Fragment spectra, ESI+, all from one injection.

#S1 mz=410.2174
393.192 <67> "C21H29O7+"
393.152 <31>
375.181 <100> "C21H27O6+"
375.142 <34>
361.165 <40> "C20H25O6+"
361.127 <20>
357.170 <52> "C21H25O5+"
347.186 <42> "C20H27O5+"
347.148 <24> "C19H23O6+"
343.155 <38> "C20H23O5+"
333.170 <30> "C19H25O5+"
329.175 <51> "C20H25O4+"
325.144 <17> "C20H21O4+"
319.154 <17> "C18H23O5+"
315.159 <51> "C19H23O4+"
315.123 <20> "C18H19O5+"
311.164 <23> "C20H23O3+"
301.180 <16> "C19H25O3+"
301.144 <24> "C18H21O4+"
297.149 <35> "C19H21O3+"
287.164 <19> "C18H23O3+"
283.133 <20> "C18H19O3+"
273.149 <16> "C17H21O3+"
269.154 <33> "C18H21O2+"
255.138 <23>
241.123 <18>
213.128 <16> "C15H17O+"
171.117 <17> "C13H15+"
ID: Ion C21H32NO7+, likely [M+NH4]+ of C21H28O7; structure open. (p = 0.95). Retention time: 433 s.

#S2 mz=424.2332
407.209 <53>
407.169 <87>
389.197 <100> "C22H29O6+"
389.158 <93>
375.182 <34>
375.144 <63>
371.186 <60> "C22H27O5+"
371.148 <37>
361.164 <61> "C20H25O6+"
357.170 <52> "C21H25O5+"
357.133 <36>
347.149 <43> "C19H23O6+"
343.191 <55> "C21H27O4+"
343.154 <52> "C20H23O5+"
329.175 <50> "C20H25O4+"
329.138 <52> "C19H21O5+"
325.180 <31> "C21H25O3+"
315.159 <38> "C19H23O4+"
311.164 <44> "C20H23O3+"
311.128 <34> "C19H19O4+"
297.149 <37> "C19H21O3+"
283.170 <35> "C19H23O2+"
283.133 <39>
269.153 <33>
255.138 <35>
241.123 <30>
171.117 <30> "C13H15+"
107.086 <30> "C8H11+"
ID: Ion C22H34NO7+, likely [M+NH4]+ of C22H30O7; structure open. (p = 0.96). Retention time: 430 s.

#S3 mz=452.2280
435.206 <69>
417.192 <100> "C23H29O7+"
403.178 <34>
399.219 <18>
399.177 <45>
389.199 <43>
385.165 <34> "C22H25O6+"
375.183 <21>
371.186 <43> "C22H27O5+"
367.154 <19> "C22H23O5+"
357.170 <35> "C21H25O5+"
353.175 <31> "C22H25O4+"
343.190 <20> "C21H27O4+"
343.156 <19>
339.159 <32> "C21H23O4+"
325.180 <20> "C21H25O3+"
321.148 <19> "C21H21O3+"
311.164 <27> "C20H23O3+"
297.149 <20>
293.153 <22> "C20H21O2+"
269.154 <20> "C18H21O2+"
173.096 <17> "C12H13O+"
157.101 <21> "C12H13+"
145.102 <17> "C11H13+"
119.086 <24> "C9H11+"
107.086 <20> "C8H11+"
93.070 <17> "C7H9+"
81.070 <17> "C6H9+"
ID: Ion C23H34NO8+, likely [M+NH4]+ of C23H30O8; structure open. (p = 0.95). Retention time: 430 s.

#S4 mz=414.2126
397.189 <43>
379.175 <100> "C20H27O7+"
365.160 <70> "C19H25O7+"
361.164 <54> "C20H25O6+"
351.180 <45> "C19H27O6+"
347.186 <23>
347.149 <69> "C19H23O6+"
337.164 <30> "C18H25O6+"
333.170 <56> "C19H25O5+"
329.138 <33> "C19H21O5+"
319.154 <71> "C18H23O5+"
315.159 <35> "C19H23O4+"
305.175 <23> "C18H25O4+"
305.139 <34> "C17H21O5+"
301.144 <64> "C18H21O4+"
291.159 <23> "C17H23O4+"
287.164 <31> "C18H23O3+"
287.128 <37> "C17H19O4+"
283.133 <27> "C18H19O3+"
273.149 <41> "C17H21O3+"
259.133 <42>
255.139 <31> "C17H19O2+"
245.117 <26>
241.123 <32>
231.138 <28> "C15H19O2+"
213.128 <24> "C15H17O+"
171.117 <24> "C13H15+"
101.060 <47> "C5H9O2+"
ID: Ion C20H32NO8+, likely [M+NH4]+ of C20H28O8; structure open. (p = 0.94). Retention time: 430 s.

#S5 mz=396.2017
379.175 <95> "C20H27O7+"
361.202 <32>
361.164 <100> "C20H25O6+"
347.149 <41> "C19H23O6+"
343.191 <24>
343.154 <42> "C20H23O5+"
333.170 <51> "C19H25O5+"
329.138 <33> "C19H21O5+"
319.154 <46> "C18H23O5+"
315.196 <18>
315.159 <53> "C19H23O4+"
301.144 <45> "C18H21O4+"
297.149 <20> "C19H21O3+"
287.164 <21> "C18H23O3+"
287.128 <17> "C17H19O4+"
283.133 <29> "C18H19O3+"
273.149 <27> "C17H21O3+"
269.154 <20> "C18H21O2+"
259.133 <16> "C16H19O3+"
257.154 <17> "C17H21O2+"
255.138 <33> "C17H19O2+"
241.123 <20>
231.138 <16> "C15H19O2+"
227.143 <17> "C16H19O+"
217.122 <17> "C14H17O2+"
213.128 <21> "C15H17O+"
203.107 <17> "C13H15O2+"
171.117 <18> "C13H15+"
ID: Ion C20H30NO7+, likely [M+NH4]+ of C20H26O7; structure open. (p = 0.98). Retention time: 433 s.

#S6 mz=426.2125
409.187 <62> "C21H29O8+"
391.214 <21>
391.175 <100> "C21H27O7+"
377.160 <56> "C20H25O7+"
373.203 <27>
373.164 <42> "C21H25O6+"
363.180 <43> "C20H27O6+"
359.149 <47> "C20H23O6+"
349.165 <28> "C19H25O6+"
345.170 <47> "C20H25O5+"
341.138 <22> "C20H21O5+"
331.154 <50> "C19H23O5+"
327.159 <20> "C20H23O4+"
317.176 <22> "C19H25O4+"
317.139 <21> "C18H21O5+"
313.144 <44> "C19H21O4+"
303.159 <22> "C18H23O4+"
299.164 <21> "C19H23O3+"
299.128 <26> "C18H19O4+"
285.149 <38> "C18H21O3+"
271.133 <30>
267.138 <19> "C18H19O2+"
257.154 <24> "C17H21O2+"
243.138 <19> "C16H19O2+"
239.147 <38>
229.123 <21> "C15H17O2+"
133.086 <23> "C6H13O3+"
89.060 <28> "C4H9O2+"
ID: Ion C21H32NO8+, likely [M+NH4]+ of C21H28O8; structure open. (p = 0.93). Retention time: 432 s.

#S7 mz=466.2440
449.229 <26>
449.174 <14>
431.217 <60>
431.167 <18>
413.197 <34> "C24H29O6+"
403.213 <14> "C23H31O6+"
403.167 <18>
399.184 <20>
385.204 <29>
385.162 <14>
373.188 <24>
371.188 <20>
371.152 <14>
367.191 <22> "C23H27O4+"
353.175 <19> "C22H25O4+"
339.159 <14> "C21H23O4+"
325.180 <16> "C21H25O3+"
245.138 <100> "C12H21O5+"
187.097 <49> "C9H15O4+"
169.086 <20> "C9H13O3+"
135.080 <15> "C9H11O+"
129.055 <28> "C6H9O3+"
119.086 <15> "C9H11+"
111.044 <50> "C6H7O2+"
107.086 <14> "C8H11+"
101.060 <21> "C5H9O2+"
95.086 <15> "C7H11+"
83.049 <14> "C5H7O+"
ID: Ion C24H36NO8+, likely [M+NH4]+ of C24H32O8; structure open. (p = 0.95). Retention time: 431 s.

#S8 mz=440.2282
423.209 <13>
405.192 <27> "C22H29O7+"
391.180 <12>
391.138 <6>
387.179 <15>
377.197 <10> "C21H29O6+"
377.159 <8> "C20H25O7+"
373.165 <13> "C21H25O6+"
363.182 <7> "C20H27O6+"
359.186 <14> "C21H27O5+"
345.171 <14> "C20H25O5+"
341.175 <10> "C21H25O4+"
331.155 <7> "C19H23O5+"
327.159 <13> "C20H23O4+"
313.144 <7> "C19H21O4+"
309.149 <7> "C20H21O3+"
299.165 <8> "C19H23O3+"
285.149 <8>
271.134 <7>
229.123 <7> "C15H17O2+"
213.112 <8> "C11H17O4+"
201.112 <43> "C10H17O4+"
169.086 <28> "C9H13O3+"
137.060 <100> "C8H9O2+"
117.055 <28> "C5H9O3+"
115.075 <16> "C6H11O2+"
109.065 <17> "C7H9O+"
81.070 <7> "C6H9+"
ID: Ion C22H34NO8+, likely [M+NH4]+ of C22H30O8; structure open. (p = 0.91). Retention time: 430 s.

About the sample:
Source given for the study: Ocean Environmental Samples
Instrument: Q Exactive
This injection: method: Q Exactive
Dataset: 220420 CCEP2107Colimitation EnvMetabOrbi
Tags: Ocean
